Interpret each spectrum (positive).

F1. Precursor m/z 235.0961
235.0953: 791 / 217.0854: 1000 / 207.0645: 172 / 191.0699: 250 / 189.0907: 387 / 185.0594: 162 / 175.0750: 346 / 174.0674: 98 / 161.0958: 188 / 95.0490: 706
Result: C13H15O4+; most likely C13H14O4 as [M+H]+. No structure assigned. (p = 0.81). It comes off at 1.9 min.
Annotated peaks: 95.0490 C6H7O+; 161.0958 C11H13O+ (C2H2O3 lost); 175.0750 C11H11O2+ (C2H4O2 lost); 185.0594 C12H9O2+ (CH6O2 lost); 189.0907 C12H13O2+ (CH2O2 lost); 191.0699 C11H11O3+ (C2H4O lost); 207.0645 C11H11O4+ (C2H4 lost); 217.0854 C13H13O3+ (H2O lost); 235.0953 C13H15O4+ (precursor)

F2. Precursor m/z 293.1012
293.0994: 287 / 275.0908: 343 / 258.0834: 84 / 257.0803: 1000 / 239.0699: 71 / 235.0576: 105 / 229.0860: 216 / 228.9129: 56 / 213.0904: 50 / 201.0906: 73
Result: C15H16O6, [M+H]+: Altenuene or an isomer (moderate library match). COc1cc(O)c2c(c1)C1=CC(O)C(O)CC1(C)OC2=O. (Organoheterocyclic compounds / Benzopyrans). It comes off at 1.9 min.
Annotated peaks: 201.0906 C13H13O2+ (C2H4O4 lost); 213.0904 C14H13O2+ (CH4O4 lost); 229.0860 C14H13O3+ (CH2O2 + H2O lost); 239.0699 C15H11O3+ (3 H2O lost); 257.0803 C15H13O4+ (2 H2O lost); 275.0908 C15H15O5+ (H2O lost); 293.0994 C15H17O6+ (precursor)

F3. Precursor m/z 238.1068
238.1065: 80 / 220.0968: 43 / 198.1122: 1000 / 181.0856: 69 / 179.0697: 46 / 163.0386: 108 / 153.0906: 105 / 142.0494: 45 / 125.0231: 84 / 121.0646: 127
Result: C12H16NO4+; most likely C12H15NO4 as [M+H]+. No structure assigned. (p = 0.93). It comes off at 1.9 min.
Annotated peaks: 121.0646 C8H9O+; 125.0231 C6H5O3+; 142.0494 C6H8NO3+ (C6H8O lost); 153.0906 C9H13O2+ (C3H3NO2 lost); 163.0386 C9H7O3+ (C3H9NO lost); 179.0697 C10H11O3+ (C2H5NO lost); 181.0856 C10H13O3+ (C2H3NO lost); 220.0968 C12H14NO3+ (H2O lost); 238.1065 C12H16NO4+ (precursor)

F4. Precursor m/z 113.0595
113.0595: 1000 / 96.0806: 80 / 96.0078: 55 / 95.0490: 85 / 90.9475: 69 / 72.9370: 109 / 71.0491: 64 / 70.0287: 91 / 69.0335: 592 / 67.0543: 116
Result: Composition C6H9O2+; not identified further. (p = 1.00). It comes off at 1.9 min.
Annotated peaks: 67.0543 C5H7+ (CH2O2 lost); 69.0335 C4H5O+ (C2H4O lost); 71.0491 C4H7O+ (C2H2O lost); 95.0490 C6H7O+ (H2O lost); 113.0595 C6H9O2+ (precursor)
Candidates for C6H10O3 [M+H-H2O]+, with the chance of each: (Hydroxyethyl)methacrylate, C=C(C)C(=O)OCCO, p=14%; something else, p=86%

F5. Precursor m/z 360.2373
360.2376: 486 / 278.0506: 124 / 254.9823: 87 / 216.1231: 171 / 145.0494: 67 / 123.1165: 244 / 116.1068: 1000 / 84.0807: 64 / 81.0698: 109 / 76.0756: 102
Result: C18H34NO6+; most likely C18H33NO6 as [M+H]+. No structure assigned. (p = 0.92). It comes off at 1.9 min.
Annotated peaks: 76.0756 C3H10NO+; 81.0698 C6H9+; 84.0807 C5H10N+; 116.1068 C6H14NO+; 123.1165 C9H15+; 145.0494 C6H9O4+; 216.1231 C10H18NO4+; 360.2376 C18H34NO6+ (precursor)

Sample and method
Organism or sample type: Alternaria
MS platform: Q Exactive
Method: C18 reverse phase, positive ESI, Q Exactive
Extract: ethyl acetate
Material: fungal culture extract
Time: 3 weeks
Title: Chemical and Genetic Fungal Diversity
